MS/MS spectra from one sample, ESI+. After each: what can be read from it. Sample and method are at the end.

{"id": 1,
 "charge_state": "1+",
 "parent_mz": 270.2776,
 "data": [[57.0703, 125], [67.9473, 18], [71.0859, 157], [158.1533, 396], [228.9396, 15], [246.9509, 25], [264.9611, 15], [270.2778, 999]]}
The ion is C17H36NO+. May be an in-source fragment. Estimated probability 1.00. Retention time: 24.6 min.
Fragment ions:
270.2778 = C17H36NO+ (precursor)
158.1533 = C9H20NO+
71.0859 = C5H11+
57.0703 = C4H9+

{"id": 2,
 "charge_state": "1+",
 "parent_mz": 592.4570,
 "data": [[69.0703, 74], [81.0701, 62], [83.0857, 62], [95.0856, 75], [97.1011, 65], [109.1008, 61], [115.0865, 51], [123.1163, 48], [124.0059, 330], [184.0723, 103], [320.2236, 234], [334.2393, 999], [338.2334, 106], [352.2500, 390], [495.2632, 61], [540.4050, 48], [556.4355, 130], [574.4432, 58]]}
C32H66NO6S+; most likely C32H65NO6S as [M+H]+. No structure assigned. Class: Fatty Acyls. Estimated probability 0.94. Retention time: 24.7 min.
Structure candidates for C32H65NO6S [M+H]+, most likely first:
CC(C)CCCCCCCCCCCC(O)C(CS(=O)(=O)O)NC(=O)C(O)CCCCCCCCCCC(C)C 0.23
CCCCCCCCCCCCCCC(O)C(CS(=O)(=O)O)NC(=O)C(O)CCCCCCCCCCCCC 0.03
not listed 0.74
Fragment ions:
540.4050 = C31H58NO4S+
352.2500 = C17H38NO4S+
334.2393 = C17H36NO3S+
320.2236 = C16H34NO3S+
184.0723 = C9H12O4+•
124.0059 = C2H6NO3S+
123.1163 = C9H15+
109.1008 = C8H13+
97.1011 = C7H13+
95.0856 = C7H11+
83.0857 = C6H11+
81.0701 = C6H9+
69.0703 = C5H9+

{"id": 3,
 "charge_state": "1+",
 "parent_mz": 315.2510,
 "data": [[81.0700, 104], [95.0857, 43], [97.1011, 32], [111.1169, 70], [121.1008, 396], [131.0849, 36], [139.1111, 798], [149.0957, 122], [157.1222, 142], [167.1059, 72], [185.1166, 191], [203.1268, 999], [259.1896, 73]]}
Dibutyl sebacate, C18H34O4, [M+H]+, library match (level 2). SMILES CCCCOC(=O)CCCCCCCCC(=O)OCCCC. (Fatty Acyls). Retention time: 24.7 min.
Fragment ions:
259.1896 = C14H27O4+ (*OC(=O)CCCCCCCCC(=O)OCCCC)
203.1268 = C10H19O4+
185.1166 = C10H17O3+
167.1059 = C10H15O2+
157.1222 = C9H17O2+ (*CCCCC(=O)OCCCC)
149.0957 = C10H13O+
139.1111 = C9H15O+
131.0849 = C10H11+
121.1008 = C9H13+
111.1169 = C8H15+
97.1011 = C7H13+
95.0857 = C7H11+
81.0700 = C6H9+

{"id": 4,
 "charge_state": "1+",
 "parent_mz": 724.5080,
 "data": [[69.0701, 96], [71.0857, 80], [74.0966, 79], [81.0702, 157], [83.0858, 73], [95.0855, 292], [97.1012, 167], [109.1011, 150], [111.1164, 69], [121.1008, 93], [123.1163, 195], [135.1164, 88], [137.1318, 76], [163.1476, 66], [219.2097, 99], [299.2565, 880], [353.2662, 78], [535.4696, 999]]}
Fragments are those of a phosphatidylglycerol (or its isomer BMP). Mass fits PG 31:1, C37H71O10P, as [M+NH4]+. Only the total of carbons and double bonds is known. Retention time: 24.7 min.
Fragment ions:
535.4696 = C34H63O4+
299.2565 = C18H35O3+
219.2097 = C16H27+
163.1476 = C12H19+
137.1318 = C10H17+
135.1164 = C10H15+
123.1163 = C9H15+
121.1008 = C9H13+
111.1164 = C8H15+
109.1011 = C8H13+
97.1012 = C7H13+
95.0855 = C7H11+
83.0858 = C6H11+
81.0702 = C6H9+
74.0966 = C4H12N+
71.0857 = C5H11+
69.0701 = C5H9+

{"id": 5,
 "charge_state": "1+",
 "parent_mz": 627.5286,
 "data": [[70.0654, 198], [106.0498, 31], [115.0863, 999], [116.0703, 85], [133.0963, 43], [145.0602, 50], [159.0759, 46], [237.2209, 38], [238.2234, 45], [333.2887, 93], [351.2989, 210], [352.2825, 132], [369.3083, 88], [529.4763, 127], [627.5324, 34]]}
C36H71N2O6+; most likely C36H70N2O6 as [M+H]+. No structure assigned. Class: Carboxylic acids and derivatives. Estimated probability 0.90. Retention time: 24.7 min.
Fragment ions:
627.5324 = C36H71N2O6+ (precursor)
352.2825 = C21H38NO3+
351.2989 = C21H39N2O2+
333.2887 = C21H37N2O+
159.0759 = C6H11N2O3+
145.0602 = C5H9N2O3+
133.0963 = C5H13N2O2+
116.0703 = C5H10NO2+
115.0863 = C5H11N2O+
70.0654 = C4H8N+

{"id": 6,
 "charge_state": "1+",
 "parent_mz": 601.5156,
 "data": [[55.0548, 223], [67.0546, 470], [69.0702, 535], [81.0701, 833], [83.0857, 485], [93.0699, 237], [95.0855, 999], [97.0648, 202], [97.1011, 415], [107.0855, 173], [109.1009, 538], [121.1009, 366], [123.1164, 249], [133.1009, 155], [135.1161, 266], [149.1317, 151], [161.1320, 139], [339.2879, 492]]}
C39H69O4+; most likely C39H70O5 as [M+H-H2O]+. No structure assigned. Class: Glycerolipids. Estimated probability 0.91. Retention time: 24.8 min.
Fragment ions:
339.2879 = C21H39O3+
161.1320 = C12H17+
149.1317 = C11H17+
135.1161 = C10H15+
133.1009 = C10H13+
123.1164 = C9H15+
121.1009 = C9H13+
109.1009 = C8H13+
107.0855 = C8H11+
97.1011 = C7H13+
97.0648 = C6H9O+
95.0855 = C7H11+
93.0699 = C7H9+
83.0857 = C6H11+
81.0701 = C6H9+
69.0702 = C5H9+
67.0546 = C5H7+
55.0548 = C4H7+

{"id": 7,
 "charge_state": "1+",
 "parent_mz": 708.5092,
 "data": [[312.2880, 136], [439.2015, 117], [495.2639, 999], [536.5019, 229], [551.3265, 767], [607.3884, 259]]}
No annotation. Retention time: 24.9 min.

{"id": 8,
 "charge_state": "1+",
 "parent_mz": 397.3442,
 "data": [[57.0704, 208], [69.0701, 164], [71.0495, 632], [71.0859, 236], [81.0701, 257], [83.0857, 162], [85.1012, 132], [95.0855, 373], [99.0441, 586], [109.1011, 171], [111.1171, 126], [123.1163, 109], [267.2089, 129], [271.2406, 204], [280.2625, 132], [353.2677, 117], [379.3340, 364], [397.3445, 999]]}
The ion is C28H45O+. Class: Steroids and steroid derivatives. Estimated probability 1.00. Retention time: 24.9 min.
Fragment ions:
397.3445 = C28H45O+ (precursor)
379.3340 = C28H43+
271.2406 = C20H31+
123.1163 = C9H15+
111.1171 = C8H15+
109.1011 = C8H13+
95.0855 = C7H11+
85.1012 = C6H13+
83.0857 = C6H11+
81.0701 = C6H9+
71.0859 = C5H11+
71.0495 = C4H7O+
69.0701 = C5H9+
57.0704 = C4H9+

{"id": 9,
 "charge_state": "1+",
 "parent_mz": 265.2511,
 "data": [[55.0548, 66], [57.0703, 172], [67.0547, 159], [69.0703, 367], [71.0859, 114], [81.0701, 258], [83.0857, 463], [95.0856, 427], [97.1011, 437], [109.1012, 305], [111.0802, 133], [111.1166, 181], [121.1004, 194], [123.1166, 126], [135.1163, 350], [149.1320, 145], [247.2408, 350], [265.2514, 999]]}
The ion is C18H33O+. Class: Fatty Acyls. Estimated probability 1.00. Retention time: 25.0 min.
Fragment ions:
265.2514 = C18H33O+ (precursor)
247.2408 = C18H31+
149.1320 = C11H17+
135.1163 = C10H15+
123.1166 = C9H15+
121.1004 = C9H13+
111.1166 = C8H15+
111.0802 = C7H11O+
109.1012 = C8H13+
97.1011 = C7H13+
95.0856 = C7H11+
83.0857 = C6H11+
81.0701 = C6H9+
71.0859 = C5H11+
69.0703 = C5H9+
67.0547 = C5H7+
57.0703 = C4H9+
55.0548 = C4H7+

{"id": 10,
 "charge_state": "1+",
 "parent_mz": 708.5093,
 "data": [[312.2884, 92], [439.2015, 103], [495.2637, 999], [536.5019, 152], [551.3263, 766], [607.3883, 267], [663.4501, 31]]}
No annotation. Retention time: 25.1 min.

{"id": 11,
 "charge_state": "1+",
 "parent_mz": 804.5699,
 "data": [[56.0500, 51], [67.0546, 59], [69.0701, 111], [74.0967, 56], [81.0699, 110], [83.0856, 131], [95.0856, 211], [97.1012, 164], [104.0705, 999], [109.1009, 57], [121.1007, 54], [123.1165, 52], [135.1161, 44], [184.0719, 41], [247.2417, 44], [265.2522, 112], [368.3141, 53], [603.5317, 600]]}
C43H83NO10P+; most likely C43H82NO10P as [M+H]+. No structure assigned. Class: Glycerophospholipids. Estimated probability 0.92. Retention time: 25.1 min.
Structure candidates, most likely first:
CCCCCCCCC=CCCCCCCCC(=O)OCC(COP(=O)(O)OCC(N)(CO)CO)OC(=O)CCCCCCCC=CCCCCCCCC as [M+H]+ 0.30
CCCCCCCCC=CCCCCCCCC(=O)OCC(COP(=O)(O)OCC(C)C(=O)O)OC(=O)CCCCCCCC=CCCCCCCCC as [M+NH4]+ 0.05
not listed 0.65
Fragment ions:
603.5317 = C39H71O4+
368.3141 = C22H42NO3+
265.2522 = C18H33O+
247.2417 = C18H31+
135.1161 = C10H15+
123.1165 = C9H15+
121.1007 = C9H13+
109.1009 = C8H13+
104.0705 = C4H10NO2+
97.1012 = C7H13+
95.0856 = C7H11+
83.0856 = C6H11+
81.0699 = C6H9+
74.0967 = C4H12N+
69.0701 = C5H9+
67.0546 = C5H7+
56.0500 = C3H6N+

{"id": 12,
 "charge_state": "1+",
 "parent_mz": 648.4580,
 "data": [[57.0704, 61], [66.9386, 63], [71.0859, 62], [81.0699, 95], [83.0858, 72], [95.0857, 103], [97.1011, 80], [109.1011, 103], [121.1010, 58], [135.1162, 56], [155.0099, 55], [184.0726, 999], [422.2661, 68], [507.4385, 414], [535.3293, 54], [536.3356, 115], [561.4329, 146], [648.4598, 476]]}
The ion is C34H67NO8P+. Class: Glycerophospholipids. Estimated probability 1.00. Retention time: 25.1 min.
Fragment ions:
648.4598 = C34H67NO8P+ (precursor)
536.3356 = C26H51NO8P+
507.4385 = C32H59O4+
422.2661 = C20H41NO6P+
184.0726 = C5H15NO4P+
155.0099 = C3H8O5P+
135.1162 = C10H15+
121.1010 = C9H13+
109.1011 = C8H13+
97.1011 = C7H13+
95.0857 = C7H11+
83.0858 = C6H11+
81.0699 = C6H9+
71.0859 = C5H11+
57.0704 = C4H9+

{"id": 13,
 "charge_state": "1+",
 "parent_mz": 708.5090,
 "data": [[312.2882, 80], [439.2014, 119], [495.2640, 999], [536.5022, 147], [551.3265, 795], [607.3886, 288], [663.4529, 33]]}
Not annotated. Retention time: 25.2 min.

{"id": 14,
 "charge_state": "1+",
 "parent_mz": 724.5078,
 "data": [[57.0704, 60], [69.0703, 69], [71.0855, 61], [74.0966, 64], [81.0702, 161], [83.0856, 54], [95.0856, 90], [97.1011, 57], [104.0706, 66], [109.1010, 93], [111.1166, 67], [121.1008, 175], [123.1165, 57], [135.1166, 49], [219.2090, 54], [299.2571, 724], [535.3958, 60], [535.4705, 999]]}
Level 3: PG 31:1 | C37H71O10P | [M+NH4]+. Retention time: 25.2 min.
Fragment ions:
535.4705 = C34H63O4+
299.2571 = C18H35O3+
135.1166 = C10H15+
123.1165 = C9H15+
121.1008 = C9H13+
111.1166 = C8H15+
109.1010 = C8H13+
104.0706 = C4H10NO2+
97.1011 = C7H13+
95.0856 = C7H11+
83.0856 = C6H11+
81.0702 = C6H9+
74.0966 = C4H12N+
71.0855 = C5H11+
69.0703 = C5H9+
57.0704 = C4H9+

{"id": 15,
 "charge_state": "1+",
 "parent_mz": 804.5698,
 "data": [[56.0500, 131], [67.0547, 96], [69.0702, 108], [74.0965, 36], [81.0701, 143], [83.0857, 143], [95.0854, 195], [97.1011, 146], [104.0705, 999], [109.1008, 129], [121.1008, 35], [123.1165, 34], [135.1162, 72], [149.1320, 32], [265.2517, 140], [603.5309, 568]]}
C43H83NO10P+; most likely C43H82NO10P as [M+H]+. No structure assigned. Class: Glycerophospholipids. Estimated probability 0.93. Retention time: 25.5 min.
Structure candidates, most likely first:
CCCCCCCCC=CCCCCCCCC(=O)OCC(COP(=O)(O)OCC(N)(CO)CO)OC(=O)CCCCCCCC=CCCCCCCCC as [M+H]+ 0.30
CCCCCCCCC=CCCCCCCCC(=O)OCC(COP(=O)(O)OCC(C)C(=O)O)OC(=O)CCCCCCCC=CCCCCCCCC as [M+NH4]+ 0.05
not listed 0.65
Fragment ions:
603.5309 = C39H71O4+
265.2517 = C18H33O+
135.1162 = C10H15+
109.1008 = C8H13+
104.0705 = C4H10NO2+
97.1011 = C7H13+
95.0854 = C7H11+
83.0857 = C6H11+
81.0701 = C6H9+
69.0702 = C5H9+
67.0547 = C5H7+
56.0500 = C3H6N+

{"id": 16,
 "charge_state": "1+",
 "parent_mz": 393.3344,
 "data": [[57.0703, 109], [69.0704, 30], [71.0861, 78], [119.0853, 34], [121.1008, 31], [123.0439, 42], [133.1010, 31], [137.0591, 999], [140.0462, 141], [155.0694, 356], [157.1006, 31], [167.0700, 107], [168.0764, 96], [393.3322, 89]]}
C25H45O3+; most likely C25H44O3 as [M+H]+. No structure assigned. Class: Phenols. Estimated probability 0.94. Retention time: 25.5 min.
Fragment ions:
393.3322 = C25H45O3+ (precursor)
167.0700 = C9H11O3+
155.0694 = C8H11O3+
140.0462 = C7H8O3+•
137.0591 = C8H9O2+
123.0439 = C7H7O2+
71.0861 = C5H11+
57.0703 = C4H9+

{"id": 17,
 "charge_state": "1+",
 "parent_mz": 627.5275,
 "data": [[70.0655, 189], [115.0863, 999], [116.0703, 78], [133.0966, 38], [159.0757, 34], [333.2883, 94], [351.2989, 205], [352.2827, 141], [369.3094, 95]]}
C36H71N2O6+; most likely C36H70N2O6 as [M+H]+. No structure assigned. Class: Carboxylic acids and derivatives. Estimated probability 0.92. Retention time: 25.6 min.
Fragment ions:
369.3094 = C21H41N2O3+
352.2827 = C21H38NO3+
351.2989 = C21H39N2O2+
333.2883 = C21H37N2O+
116.0703 = C5H10NO2+
115.0863 = C5H11N2O+
70.0655 = C4H8N+

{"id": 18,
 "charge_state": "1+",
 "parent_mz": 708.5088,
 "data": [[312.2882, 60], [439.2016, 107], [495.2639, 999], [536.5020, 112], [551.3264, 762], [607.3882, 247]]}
Unassigned. Retention time: 25.6 min.

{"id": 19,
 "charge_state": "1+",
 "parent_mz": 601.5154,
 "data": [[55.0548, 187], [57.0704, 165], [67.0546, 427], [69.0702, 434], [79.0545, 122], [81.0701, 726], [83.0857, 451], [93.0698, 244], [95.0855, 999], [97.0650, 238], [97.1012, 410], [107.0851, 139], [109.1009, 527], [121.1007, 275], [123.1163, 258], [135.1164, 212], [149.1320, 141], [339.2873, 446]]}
The ion is C39H69O4+. Class: Glycerolipids. Estimated probability 1.00. Retention time: 26.0 min.
Fragment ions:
339.2873 = C21H39O3+
149.1320 = C11H17+
135.1164 = C10H15+
123.1163 = C9H15+
121.1007 = C9H13+
109.1009 = C8H13+
107.0851 = C8H11+
97.1012 = C7H13+
97.0650 = C6H9O+
95.0855 = C7H11+
93.0698 = C7H9+
83.0857 = C6H11+
81.0701 = C6H9+
79.0545 = C6H7+
69.0702 = C5H9+
67.0546 = C5H7+
57.0704 = C4H9+
55.0548 = C4H7+

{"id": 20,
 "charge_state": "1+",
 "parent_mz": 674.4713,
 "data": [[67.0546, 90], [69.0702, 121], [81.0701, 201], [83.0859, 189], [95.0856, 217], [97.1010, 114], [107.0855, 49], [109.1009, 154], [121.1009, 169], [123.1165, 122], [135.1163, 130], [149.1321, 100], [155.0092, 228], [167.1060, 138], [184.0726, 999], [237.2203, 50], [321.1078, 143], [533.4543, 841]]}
The ion is C36H69NO8P+. Class: Glycerophospholipids. Estimated probability 0.98. Retention time: 26.2 min.
Fragment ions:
533.4543 = C34H61O4+
321.1078 = C13H22O7P+
237.2203 = C16H29O+
184.0726 = C5H15NO4P+
167.1060 = C10H15O2+
155.0092 = C3H8O5P+
149.1321 = C11H17+
135.1163 = C10H15+
123.1165 = C9H15+
121.1009 = C9H13+
109.1009 = C8H13+
107.0855 = C8H11+
97.1010 = C7H13+
95.0856 = C7H11+
83.0859 = C6H11+
81.0701 = C6H9+
69.0702 = C5H9+
67.0546 = C5H7+

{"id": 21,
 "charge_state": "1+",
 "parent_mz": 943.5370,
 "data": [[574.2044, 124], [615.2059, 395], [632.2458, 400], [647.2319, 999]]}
Not annotated. Retention time: 26.5 min.

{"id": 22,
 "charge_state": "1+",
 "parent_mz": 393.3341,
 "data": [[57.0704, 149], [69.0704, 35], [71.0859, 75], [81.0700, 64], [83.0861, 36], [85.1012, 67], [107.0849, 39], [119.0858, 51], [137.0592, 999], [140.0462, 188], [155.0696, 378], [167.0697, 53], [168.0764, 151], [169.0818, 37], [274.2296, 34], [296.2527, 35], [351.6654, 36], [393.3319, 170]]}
C25H45O3+; most likely C25H44O3 as [M+H]+. No structure assigned. Class: Phenols. Estimated probability 0.94. Retention time: 26.5 min.
Fragment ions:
393.3319 = C25H45O3+ (precursor)
167.0697 = C9H11O3+
155.0696 = C8H11O3+
140.0462 = C7H8O3+•
137.0592 = C8H9O2+
119.0858 = C9H11+
85.1012 = C6H13+
81.0700 = C6H9+
71.0859 = C5H11+
57.0704 = C4H9+

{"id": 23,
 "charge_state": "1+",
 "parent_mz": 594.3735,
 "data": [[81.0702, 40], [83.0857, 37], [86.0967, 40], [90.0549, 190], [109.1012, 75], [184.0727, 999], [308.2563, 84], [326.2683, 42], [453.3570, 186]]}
The ion is C29H57NO9P+. Class: Glycerophospholipids. Estimated probability 1.00. Retention time: 26.6 min.
Fragment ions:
453.3570 = C27H49O5+
326.2683 = C19H36NO3+
184.0727 = C5H15NO4P+
109.1012 = C8H13+
90.0549 = C3H8NO2+
81.0702 = C6H9+

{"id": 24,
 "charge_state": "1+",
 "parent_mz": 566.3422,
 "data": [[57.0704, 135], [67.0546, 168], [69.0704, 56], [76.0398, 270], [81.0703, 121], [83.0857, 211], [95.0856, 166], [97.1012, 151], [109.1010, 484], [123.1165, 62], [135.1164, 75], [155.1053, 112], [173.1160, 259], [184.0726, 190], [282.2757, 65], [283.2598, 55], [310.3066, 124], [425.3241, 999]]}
The ion is C27H53NO9P+. Class: Glycerophospholipids. Estimated probability 0.99. Retention time: 26.6 min.
Fragment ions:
425.3241 = C25H45O5+
184.0726 = C5H15NO4P+
173.1160 = C9H17O3+
135.1164 = C10H15+
123.1165 = C9H15+
109.1010 = C8H13+
97.1012 = C7H13+
95.0856 = C7H11+
83.0857 = C6H11+
81.0703 = C6H9+
76.0398 = C2H6NO2+
69.0704 = C5H9+
67.0546 = C5H7+
57.0704 = C4H9+

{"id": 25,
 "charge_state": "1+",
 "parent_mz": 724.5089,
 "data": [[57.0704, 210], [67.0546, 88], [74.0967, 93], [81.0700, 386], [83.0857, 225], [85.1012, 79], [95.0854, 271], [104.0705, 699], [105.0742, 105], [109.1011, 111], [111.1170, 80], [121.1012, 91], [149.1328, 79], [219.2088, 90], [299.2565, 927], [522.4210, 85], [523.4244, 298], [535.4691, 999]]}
The ion is C37H75NO10P+. Class: Glycerophospholipids. Estimated probability 0.97. Retention time: 26.6 min.
Fragment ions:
535.4691 = C34H63O4+
523.4244 = C31H57NO5+•
299.2565 = C18H35O3+
149.1328 = C11H17+
121.1012 = C9H13+
111.1170 = C8H15+
109.1011 = C8H13+
95.0854 = C7H11+
85.1012 = C6H13+
83.0857 = C6H11+
81.0700 = C6H9+
67.0546 = C5H7+
57.0704 = C4H9+

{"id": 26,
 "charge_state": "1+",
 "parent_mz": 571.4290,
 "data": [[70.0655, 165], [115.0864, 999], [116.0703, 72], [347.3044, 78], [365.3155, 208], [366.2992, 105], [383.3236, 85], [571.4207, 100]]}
C31H59N2O7+; most likely C31H58N2O7 as [M+H]+. No structure assigned. Class: Carboxylic acids and derivatives. Estimated probability 0.96. Retention time: 27.0 min.
Fragment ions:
366.2992 = C22H40NO3+
365.3155 = C22H41N2O2+
347.3044 = C22H39N2O+
116.0703 = C5H10NO2+
115.0864 = C5H11N2O+
70.0655 = C4H8N+

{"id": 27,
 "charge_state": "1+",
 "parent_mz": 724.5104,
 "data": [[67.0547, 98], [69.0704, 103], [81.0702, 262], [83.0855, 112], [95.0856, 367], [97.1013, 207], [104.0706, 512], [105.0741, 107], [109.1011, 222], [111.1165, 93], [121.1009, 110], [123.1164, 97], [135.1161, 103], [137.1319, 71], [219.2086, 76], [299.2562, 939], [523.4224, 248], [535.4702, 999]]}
The ion is C37H75NO10P+. Class: Glycerophospholipids. Estimated probability 0.97. Retention time: 27.0 min.
Fragment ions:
535.4702 = C34H63O4+
523.4224 = C31H57NO5+•
299.2562 = C18H35O3+
137.1319 = C10H17+
135.1161 = C10H15+
123.1164 = C9H15+
121.1009 = C9H13+
111.1165 = C8H15+
109.1011 = C8H13+
97.1013 = C7H13+
95.0856 = C7H11+
83.0855 = C6H11+
81.0702 = C6H9+
69.0704 = C5H9+
67.0547 = C5H7+

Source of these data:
Species: Erythrobacter aquimaris
Acquired on: Q Exactive Plus
Preparation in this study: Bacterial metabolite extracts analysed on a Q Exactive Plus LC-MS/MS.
Material: bacterial metabolite extract
Setting: Wadden Sea isolate
Title: microbeMASST submission MPI Bremen
Tags: Bacteria, Metabolite extract
MassIVE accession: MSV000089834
